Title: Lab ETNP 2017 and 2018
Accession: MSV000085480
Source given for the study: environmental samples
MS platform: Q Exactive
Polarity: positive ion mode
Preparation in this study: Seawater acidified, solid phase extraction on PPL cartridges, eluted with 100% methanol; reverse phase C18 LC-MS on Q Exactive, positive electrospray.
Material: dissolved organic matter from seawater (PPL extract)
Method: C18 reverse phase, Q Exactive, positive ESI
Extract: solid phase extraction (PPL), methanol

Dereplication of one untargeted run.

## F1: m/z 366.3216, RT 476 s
85.101,0.19(C6H13+)  89.060,1.00  107.070,0.07(C4H11O3+)  133.086,0.44  151.096,0.06(C6H15O4+)
177.112,0.10  195.123,0.55(C8H19O5+ loss of C11H25N)  349.295,0.34(C19H41O5+ loss of NH3)
What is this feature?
C19H44NO5+; most likely C19H40O5 as [M+NH4]+. No structure assigned. Likely class: Organooxygen compounds.
Structure candidates for C19H40O5 [M+NH4]+, most likely first: 2-[2-[2-(2-undecoxyethoxy)ethoxy]ethoxy]ethanol, CCCCCCCCCCCOCCOCCOCCOCCO (0.49); other (0.51)

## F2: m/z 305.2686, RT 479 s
85.101,0.18(C6H13+)  89.060,1.00  107.070,0.06(C4H11O3+ loss of C13H26O)  133.086,0.18  151.097,0.34(C6H15O4+ loss of C11H22)
What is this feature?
The ion is C17H37O4+. Likely class: Organooxygen compounds.

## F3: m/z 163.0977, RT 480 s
81.045,0.29(C4H5N2+ loss of C4H6N2)  82.053,0.21  95.060,0.11(C5H7N2+ loss of C3H4N2)  97.076,0.10(C5H9N2+ loss of C3H2N2)  120.056,0.03
121.076,0.03  122.071,1.00(C6H8N3+ loss of C2H3N)  123.079,0.22(C6H9N3+•)  136.087,0.43(C7H10N3+ loss of HCN)  140.082,0.12
163.098,0.90(C8H11N4+ precursor)
Which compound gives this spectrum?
The ion is C8H11N4+.

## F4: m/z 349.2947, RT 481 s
85.101,0.16(C6H13+)  89.060,1.00  107.070,0.09(C4H11O3+)  133.086,0.39  151.097,0.06(C6H15O4+ loss of C13H26O)
177.112,0.06  195.123,0.26(C8H19O5+ loss of C11H22)  349.294,0.05(C19H41O5+ precursor)
Best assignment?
The ion is C19H41O5+. Likely class: Organooxygen compounds.

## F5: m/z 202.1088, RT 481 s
79.029,0.10(C4H3N2+ loss of C6H9N3)  93.045,0.09(C5H5N2+ loss of C5H7N3)  120.056,0.29(C6H6N3+ loss of C4H6N2)  121.064,0.06  134.071,0.05(C7H8N3+ loss of C3H4N2)
138.066,0.04  161.082,1.00(C8H9N4+ loss of C2H3N)  175.098,0.04(C9H11N4+ loss of HCN)  179.093,0.15  202.109,0.33(C10H12N5+ precursor)
What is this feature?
The ion is C10H12N5+.

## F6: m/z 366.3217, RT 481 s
85.101,0.17(C6H13+)  89.060,1.00  107.070,0.07(C4H11O3+)  133.086,0.44  151.097,0.06(C6H15O4+)
177.112,0.09  195.123,0.50(C8H19O5+ loss of C11H25N)  243.230,0.03  349.295,0.34(C19H41O5+ loss of NH3)
Which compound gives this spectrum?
C19H44NO5+; most likely C19H40O5 as [M+NH4]+. No structure assigned. Likely class: Organooxygen compounds.
Structure candidates for C19H40O5 [M+NH4]+, most likely first: 2-[2-[2-(2-undecoxyethoxy)ethoxy]ethoxy]ethanol, CCCCCCCCCCCOCCOCCOCCOCCO (0.49); other (0.51)

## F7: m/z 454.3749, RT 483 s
85.101,0.16(C6H13+)  89.060,1.00(C4H9O2+)  133.086,0.44(C6H13O3+)  177.112,0.19(C8H17O4+)  195.138,0.06(C12H19O2+)
243.231,0.05(C15H31O2+)  283.176,0.13(C12H27O7+ loss of C11H25N)  305.002,0.03  335.280,0.04(C18H39O5+ loss of C5H13NO2)  371.122,0.04
371.161,0.23  372.166,0.87  386.183,0.25  437.346,0.11(C23H49O7+ loss of NH3)
What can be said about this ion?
C23H52NO7+; most likely C23H48O7 as [M+NH4]+. No structure assigned.
Structure candidates for C23H48O7 [M+NH4]+, most likely first: CCCCCCCCOCC(C)OCC(C)OCC(C)OCCOCCOCCO (in silico) (0.10); other (0.90)

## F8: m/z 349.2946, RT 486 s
85.101,0.16(C6H13+)  89.060,1.00  107.070,0.06(C4H11O3+)  133.086,0.36  151.096,0.06(C6H15O4+ loss of C13H26O)
177.112,0.06  195.123,0.23(C8H19O5+ loss of C11H22)  349.294,0.04(C19H41O5+ precursor)
Which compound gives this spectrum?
The ion is C19H41O5+. Likely class: Organooxygen compounds.

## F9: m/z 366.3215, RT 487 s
85.101,0.18(C6H13+)  89.060,1.00  97.101,0.03  107.070,0.08(C4H11O3+)  133.086,0.42
151.097,0.05(C6H15O4+)  177.112,0.11  195.123,0.48(C8H19O5+ loss of C11H25N)  349.295,0.32(C19H41O5+ loss of NH3)
Best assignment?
C19H44NO5+; most likely C19H40O5 as [M+NH4]+. No structure assigned. Likely class: Organooxygen compounds.
Structure candidates for C19H40O5 [M+NH4]+, most likely first: 2-[2-[2-(2-undecoxyethoxy)ethoxy]ethoxy]ethanol, CCCCCCCCCCCOCCOCCOCCOCCO (0.49); other (0.51)

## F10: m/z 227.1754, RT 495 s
79.054,0.02(C6H7+ loss of C6H16N2O2)  84.960,0.05  90.977,0.10  95.085,0.02(C7H11+ loss of C5H12N2O2)  96.081,0.22(C6H10N+ loss of C6H13NO2)
97.065,0.01(C6H9O+ loss of C6H14N2O)  113.107,0.03(C6H13N2+ loss of C6H10O2)  114.091,0.15(C6H12NO+ loss of C6H11NO)  114.956,0.01  117.980,0.02
161.970,0.03  163.003,0.03  209.165,0.24(C12H21N2O+ loss of H2O)  227.175,1.00(C12H23N2O2+ precursor)
Identity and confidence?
The ion is C12H23N2O2+.

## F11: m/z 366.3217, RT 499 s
85.101,0.21(C6H13+)  89.060,1.00  107.070,0.08(C4H11O3+)  133.086,0.44  151.096,0.09(C6H15O4+)
177.112,0.08  195.123,0.49(C8H19O5+ loss of C11H25N)  349.295,0.35(C19H41O5+ loss of NH3)
Annotation?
C19H44NO5+; most likely C19H40O5 as [M+NH4]+. No structure assigned. Likely class: Organooxygen compounds.
Structure candidates for C19H40O5 [M+NH4]+, most likely first: 2-[2-[2-(2-undecoxyethoxy)ethoxy]ethoxy]ethanol, CCCCCCCCCCCOCCOCCOCCOCCO (0.49); other (0.51)

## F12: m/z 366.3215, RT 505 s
85.101,0.14(C6H13+)  89.060,1.00  107.070,0.08(C4H11O3+)  133.086,0.46  151.097,0.06(C6H15O4+)
177.112,0.09  195.123,0.56(C8H19O5+ loss of C11H25N)  243.233,0.05  349.295,0.36(C19H41O5+ loss of NH3)
Best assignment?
C19H44NO5+; most likely C19H40O5 as [M+NH4]+. No structure assigned. Likely class: Organooxygen compounds.
Structure candidates for C19H40O5 [M+NH4]+, most likely first: 2-[2-[2-(2-undecoxyethoxy)ethoxy]ethoxy]ethanol, CCCCCCCCCCCOCCOCCOCCOCCO (0.49); other (0.51)
